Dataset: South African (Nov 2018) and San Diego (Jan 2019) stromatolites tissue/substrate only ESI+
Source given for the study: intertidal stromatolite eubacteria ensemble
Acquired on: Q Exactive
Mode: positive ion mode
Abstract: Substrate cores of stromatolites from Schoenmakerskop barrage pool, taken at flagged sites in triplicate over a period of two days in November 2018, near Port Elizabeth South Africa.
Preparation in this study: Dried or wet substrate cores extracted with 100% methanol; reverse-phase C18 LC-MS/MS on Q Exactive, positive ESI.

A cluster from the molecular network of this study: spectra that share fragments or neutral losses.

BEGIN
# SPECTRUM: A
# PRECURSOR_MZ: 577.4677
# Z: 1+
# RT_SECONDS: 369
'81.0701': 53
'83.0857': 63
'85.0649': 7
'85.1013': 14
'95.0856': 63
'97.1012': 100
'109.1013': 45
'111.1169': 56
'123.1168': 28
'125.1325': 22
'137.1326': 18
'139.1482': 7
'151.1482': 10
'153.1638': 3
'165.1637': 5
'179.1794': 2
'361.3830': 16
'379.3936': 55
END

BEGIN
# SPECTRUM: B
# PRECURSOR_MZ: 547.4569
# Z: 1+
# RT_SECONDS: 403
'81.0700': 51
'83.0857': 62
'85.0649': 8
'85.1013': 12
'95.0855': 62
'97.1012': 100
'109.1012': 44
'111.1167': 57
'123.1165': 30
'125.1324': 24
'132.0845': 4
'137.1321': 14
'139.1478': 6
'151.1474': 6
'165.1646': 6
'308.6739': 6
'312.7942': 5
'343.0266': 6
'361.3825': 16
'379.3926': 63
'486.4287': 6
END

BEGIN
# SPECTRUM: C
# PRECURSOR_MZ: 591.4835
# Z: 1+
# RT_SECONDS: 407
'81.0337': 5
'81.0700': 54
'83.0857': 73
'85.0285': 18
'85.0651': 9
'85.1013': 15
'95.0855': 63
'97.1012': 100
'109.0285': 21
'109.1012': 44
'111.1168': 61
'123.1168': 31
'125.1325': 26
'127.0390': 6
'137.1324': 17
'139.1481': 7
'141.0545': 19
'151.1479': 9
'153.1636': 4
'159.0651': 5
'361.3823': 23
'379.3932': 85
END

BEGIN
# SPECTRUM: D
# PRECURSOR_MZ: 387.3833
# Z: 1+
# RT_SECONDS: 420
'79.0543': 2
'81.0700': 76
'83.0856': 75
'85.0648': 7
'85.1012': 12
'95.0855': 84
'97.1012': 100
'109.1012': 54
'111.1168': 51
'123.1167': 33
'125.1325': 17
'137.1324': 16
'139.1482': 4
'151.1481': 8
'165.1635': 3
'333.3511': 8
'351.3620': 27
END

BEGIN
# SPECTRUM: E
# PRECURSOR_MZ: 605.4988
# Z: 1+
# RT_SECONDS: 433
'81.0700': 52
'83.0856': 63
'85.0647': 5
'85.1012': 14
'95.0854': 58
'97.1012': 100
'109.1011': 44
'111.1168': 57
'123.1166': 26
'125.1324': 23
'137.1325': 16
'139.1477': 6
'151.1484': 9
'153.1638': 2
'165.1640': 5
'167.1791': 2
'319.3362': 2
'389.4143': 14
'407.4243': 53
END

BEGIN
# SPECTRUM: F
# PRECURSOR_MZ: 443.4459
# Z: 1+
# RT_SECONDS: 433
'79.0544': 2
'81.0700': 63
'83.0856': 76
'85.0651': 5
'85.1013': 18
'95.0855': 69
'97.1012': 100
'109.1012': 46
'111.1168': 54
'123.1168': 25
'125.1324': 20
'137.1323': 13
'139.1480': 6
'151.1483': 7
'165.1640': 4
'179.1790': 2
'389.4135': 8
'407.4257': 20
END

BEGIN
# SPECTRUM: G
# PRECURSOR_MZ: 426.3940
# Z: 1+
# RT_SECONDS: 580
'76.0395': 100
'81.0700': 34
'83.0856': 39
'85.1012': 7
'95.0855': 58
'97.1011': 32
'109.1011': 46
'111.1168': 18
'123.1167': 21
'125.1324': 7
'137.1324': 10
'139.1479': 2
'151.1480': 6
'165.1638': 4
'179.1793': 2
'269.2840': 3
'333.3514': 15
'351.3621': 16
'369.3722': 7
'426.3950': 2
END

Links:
E vs A: delta m/z 28.0311, +C2H4
A vs B: delta m/z 30.0108, +CH2O
C vs A: delta m/z 14.0157, +CH2
E vs F: delta m/z 162.0530, +C6H10O5
F vs D: delta m/z 56.0625, +C4H8
G vs D: delta m/z 39.0107, +C2HN

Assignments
A: C32H64O8, [M+H]+: C1(O)C(O)C(CO)OC(OCCC(O)CCCCCCCCCCCCCCCCCCCCCC(C)O)C1O or an isomer (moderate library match). The spectrum does not place double bonds or branches.
E: analog of A with +C2H4: C34H68O8 as [M+H]+ (level 3). Suggests C2H4 more (chain two carbons longer, or two methyls).
B: Tentative composition C31H63O7+.
C: Likely formula C33H66O8 ([M+H]+, ion C33H67O8+).
F: Likely formula C28H58O3 ([M+H]+, ion C28H59O3+).
D: Likely formula C24H50O3 ([M+H]+, ion C24H51O3+).
G: Peaks explained: 95.0855 C7H11+, 76.0395 C2H6NO2+. Likely formula C26H51NO3 ([M+H]+, ion C26H52NO3+).
